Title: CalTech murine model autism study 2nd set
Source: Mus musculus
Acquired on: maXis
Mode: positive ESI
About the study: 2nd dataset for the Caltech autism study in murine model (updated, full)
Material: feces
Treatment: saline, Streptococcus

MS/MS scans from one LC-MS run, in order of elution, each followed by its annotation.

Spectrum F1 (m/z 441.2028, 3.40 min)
177.054 (100.0) C10H9O3+ feruloyl acylium
441.202 (38.4) precursor
265.154 (30.2) C14H21N2O3+
145.028 (24.8) C9H5O2+
178.057 (7.0)
117.033 (5.0) C8H5O+
149.059 (4.9) C9H9O2+
266.156 (4.2)
146.031 (2.9)
248.129 (2.9)
Annotation: Level 2: Diferuloyl putrescine | C24H28N2O6 | [M+H]+ | Oc1ccc(C=CC(=O)NCCCCNC(=O)C=Cc2ccc(O)c(OC)c2)cc1OC. Compound class: Phenols.

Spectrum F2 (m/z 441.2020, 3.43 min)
177.054 (100.0) C10H9O3+ feruloyl acylium
441.202 (69.6) precursor
265.154 (45.8) C14H21N2O3+
145.028 (22.7) C9H5O2+
178.057 (8.5)
266.157 (6.0)
291.134 (5.6) C15H19N2O4+
149.058 (3.6) C9H9O2+
117.033 (3.2) C8H5O+
248.128 (2.6) C14H18NO3+
Annotation: [M+H]+ of Diferuloyl putrescine (C24H28N2O6); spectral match. COc1cc(C=CC(=O)NCCCCNC(=O)C=Cc2ccc(O)c(OC)c2)ccc1O. Belongs to Phenols.

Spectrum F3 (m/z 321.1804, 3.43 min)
321.181 (100.0) precursor
168.101 (64.8) C9H14NO2+
303.170 (58.5) C17H23N2O3+ (H2O lost)
150.091 (47.1) C9H12NO+
196.097 (38.3) C10H14NO3+
126.090 (30.4) C7H12NO+
136.076 (30.3) C8H10NO+
178.085 (30.2) C10H12NO2+
293.186 (19.2) C16H25N2O3+ (CO lost)
275.175 (14.7) C16H23N2O2+ (CH2O2 lost)
108.081 (10.4) C7H10N+
304.172 (10.2)
261.158 (6.9) C15H21N2O2+ (C2H4O2 lost)
83.086 (6.3) C6H11+
233.162 (4.8)
169.104 (4.3)
197.098 (3.7)
305.176 (3.6)
294.188 (3.6)
151.092 (3.3)
276.187 (3.1)
179.091 (2.9)
285.158 (2.7) C17H21N2O2+ (2 H2O lost)
134.097 (2.1)
262.160 (1.7)
305.139 (1.6)
178.050 (1.5)
319.156 (1.4)
Annotation: Ion C17H25N2O4+, likely [M+H]+ of C17H24N2O4; structure open. Estimated probability 0.90.

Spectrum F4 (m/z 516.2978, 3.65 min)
480.278 (100.0) C26H42NO5S+ (2 H2O lost)
126.021 (43.4) C2H8NO3S+
462.269 (29.1)
481.283 (22.4)
337.251 (13.4) C24H33O+
498.286 (12.0) C26H44NO6S+ (H2O lost)
319.240 (9.0) C24H31+
159.118 (9.0)
482.279 (8.7)
463.270 (7.6)
355.263 (7.1) C24H35O2+
338.251 (6.7)
208.064 (6.1)
147.116 (5.7)
189.127 (4.8)
157.102 (4.1)
173.133 (4.0)
356.261 (4.0) C20H38NO2S+
133.099 (3.9)
145.101 (3.9)
199.146 (3.8)
448.346 (3.7)
161.133 (3.6)
175.111 (3.2)
211.142 (3.2)
116.070 (3.2)
514.298 (3.2)
464.265 (3.1) C22H42NO7S+ (C4H4 lost)
Annotation: Level 3: C26H45NO7S | [M+H]+ | taurohyocholic acid or isomer | CC(CCC(=O)NCCS(=O)(=O)O)C1CCC2C3C(O)C(O)C4CC(O)CCC4(C)C3CCC12C Could also be Taurocholic acid (CC(CCC(=O)NCCS(=O)(=O)O)C1CCC2C3C(O)CC4CC(O)CCC4(C)C3CC(O)C12C). Compound class: Steroids and steroid derivatives.

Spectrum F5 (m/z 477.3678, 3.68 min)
477.368 (100.0) precursor
459.356 (12.9) C28H47N2O3+ (H2O lost)
441.344 (6.7) C28H45N2O2+ (2 H2O lost)
460.348 (5.8)
126.021 (5.2)
462.266 (4.8)
461.349 (3.2) C28H47NO4+•
442.346 (2.8)
442.331 (2.4) C28H44NO3+ (H2O + NH3 lost)
279.234 (2.4)
147.114 (2.4)
424.327 (2.0) C24H44N2O4+•
443.334 (2.0)
335.239 (1.7)
121.101 (1.6) C9H13+
425.322 (1.6)
475.306 (1.5)
211.148 (1.5) C16H19+
149.092 (1.5) C5H13N2O3+
337.252 (1.5)
353.248 (1.5)
159.117 (1.4) C12H15+
355.264 (1.4)
354.253 (1.3)
261.221 (1.3)
441.300 (1.2)
463.268 (1.2)
169.105 (1.1)
Annotation: Composition C28H49N2O4+; not identified further. Estimated probability 0.98.

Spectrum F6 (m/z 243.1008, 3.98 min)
243.100 (100.0) precursor
123.043 (68.6) C7H7O2+
107.048 (47.4) C7H7O+ hydroxybenzyl
133.064 (47.1) C9H9O+
124.046 (5.5)
108.053 (4.9)
149.060 (4.9)
233.198 (3.0)
125.049 (3.0)
115.053 (2.9)
134.064 (2.8)
149.042 (2.3)
131.049 (2.1)
105.065 (2.0)
159.974 (1.6)
107.088 (1.5)
165.097 (1.5)
225.195 (1.5)
155.072 (1.4)
183.078 (1.4)
187.166 (1.4)
226.170 (1.4)
229.092 (1.4)
Annotation: [M+H]+, C15H14O3, Oc1ccc(C2COc3cc(O)ccc3C2)cc1, Equol [level 2]. Class: Phenylpropanoids and polyketides > Isoflavonoids.

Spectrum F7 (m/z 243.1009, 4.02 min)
243.099 (100.0) precursor
123.043 (90.1) C7H7O2+
133.064 (72.0) C9H9O+
107.048 (46.6) C7H7O+ hydroxybenzyl
134.066 (7.9)
234.199 (7.9)
105.068 (6.0)
161.128 (5.9)
236.206 (5.7)
149.057 (5.1)
83.085 (4.0)
205.176 (3.5)
213.162 (3.5)
81.069 (3.2) C6H9+
241.160 (3.1)
109.104 (3.1)
184.127 (3.1)
131.088 (2.9)
121.065 (2.8)
230.093 (2.6)
129.017 (2.4)
119.086 (2.3)
159.132 (2.3)
121.099 (2.3)
149.134 (2.3)
153.129 (2.3)
160.148 (2.3)
204.138 (2.3)
Annotation: Equol, C15H14O3, [M+H]+, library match (level 2). SMILES Oc1ccc(C2COc3cc(O)ccc3C2)cc1. Belongs to Isoflavonoids.

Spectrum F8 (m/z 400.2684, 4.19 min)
400.268 (100.0) precursor
221.152 (10.4) C14H21O2+
85.028 (10.0) C4H5O2+
203.142 (5.1) C14H19O+
175.147 (4.8) C13H19+
119.084 (3.0) C9H11+
137.093 (3.0)
323.185 (2.8)
161.131 (2.7) C12H17+
185.131 (2.7) C14H17+
398.282 (2.5)
123.082 (2.3)
144.099 (1.9)
222.158 (1.4)
159.117 (1.3) C12H15+
121.100 (1.3) C9H13+
109.100 (1.3) C8H13+
107.085 (1.2) C8H11+
295.188 (1.2) C17H27O4+
341.199 (1.1)
398.230 (1.0)
193.155 (1.0)
305.175 (1.0)
83.085 (1.0) C6H11+
131.083 (0.9)
135.084 (0.9)
125.100 (0.9)
133.102 (0.8)
Annotation: Composition C21H38NO6+; not identified further. Estimated probability 1.00.

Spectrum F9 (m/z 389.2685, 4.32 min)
371.258 (100.0) C24H35O3+ (H2O lost)
389.266 (39.0) precursor
372.262 (16.1)
355.266 (12.4)
213.162 (10.4) C16H21+
353.245 (9.8) C24H33O2+ (2 H2O lost)
239.179 (7.8) C18H23+
145.100 (7.3) C11H13+
254.205 (6.9)
387.286 (6.9)
119.084 (6.8) C9H11+
373.272 (6.5)
167.105 (6.1) C10H15O2+
159.109 (6.0)
171.115 (5.7)
356.263 (5.4)
197.132 (5.3) C15H17+
147.115 (5.1)
261.142 (5.0)
371.202 (4.9)
157.100 (4.4) C12H13+
179.106 (4.3) C11H15O2+
199.149 (4.3)
155.069 (4.1) C8H11O3+
335.234 (3.9)
173.130 (3.8)
387.259 (3.7)
289.176 (3.6)
Annotation: Ion C24H37O4+, likely [M+H]+ of C24H36O4; structure open. Class: Steroids and steroid derivatives. Estimated probability 0.90.
Possible structures for C24H36O4 [M+H]+ (probability): 3,12-Diketocholanic acid, CC(CCC(=O)O)C1CCC2C3CCC4CC(=O)CCC4(C)C3CC(=O)C12C 33%; 3alpha-Hydroxy-15-oxo-5beta-chol-8-en-24-oic Acid, CC(CCC(=O)O)C1CC(=O)C2C3=C(CCC21C)C1(C)CCC(O)CC1CC3 11%; 3beta-Hydroxy-7-oxochol-5-en-24-oic Acid, CC(CCC(=O)O)C1CCC2C3C(=O)C=C4CC(O)CCC4(C)C3CCC12C 5%; not listed 51%

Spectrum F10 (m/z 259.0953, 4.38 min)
259.096 (100.0) precursor
149.059 (89.4) C9H9O2+
121.064 (31.5) C8H9O+
165.053 (23.3) C9H9O3+ (C6H6O lost)
241.085 (8.1) C15H13O3+ (H2O lost)
150.062 (6.9)
137.058 (6.3)
213.089 (6.1) C14H13O2+ (CH2O2 lost)
166.057 (2.8)
122.068 (2.7)
119.049 (2.1)
137.019 (2.1)
147.044 (1.9)
242.087 (1.8)
Annotation: Composition C15H15O4+; not identified further. Class: Stilbenes. Estimated probability 1.00.

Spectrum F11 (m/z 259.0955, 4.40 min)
259.095 (100.0) precursor
149.059 (88.2) C9H9O2+
121.064 (32.6) C8H9O+
165.055 (18.7) C9H9O3+ (C6H6O lost)
137.059 (10.5) C8H9O2+
150.062 (9.6)
213.089 (6.1) C14H13O2+ (CH2O2 lost)
241.086 (4.7)
119.046 (4.5)
147.042 (2.3)
93.069 (2.2)
Annotation: [M+H]+ of C15H14O4: O-Desmethylangolensin, CC(C(=O)c1ccc(O)cc1O)c1ccc(O)cc1. Class: Stilbenes. Estimated probability 0.97.
Possible structures for C15H14O4 [M+H]+ (probability): O-Desmethylangolensin, CC(C(=O)c1ccc(O)cc1O)c1ccc(O)cc1 97%; not listed 3%

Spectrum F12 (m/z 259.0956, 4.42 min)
149.059 (100.0) C9H9O2+
259.095 (65.8) precursor
121.064 (58.5) C8H9O+
165.052 (26.1)
137.060 (19.4) C8H9O2+
213.092 (14.7)
150.061 (6.3)
226.065 (6.2)
119.049 (5.2) C8H7O+
147.043 (4.4) C9H7O2+
241.087 (3.6)
93.070 (3.3)
137.022 (3.1)
131.049 (2.6)
198.063 (2.5)
122.067 (2.5)
138.062 (2.2)
214.097 (2.2)
Annotation: [M+H]+ of C15H14O4: O-Desmethylangolensin, CC(C(=O)c1ccc(O)cc1O)c1ccc(O)cc1. Class: Stilbenes. Estimated probability 0.96.
Possible structures for C15H14O4 [M+H]+ (probability): O-Desmethylangolensin, CC(C(=O)c1ccc(O)cc1O)c1ccc(O)cc1 96%; not listed 4%
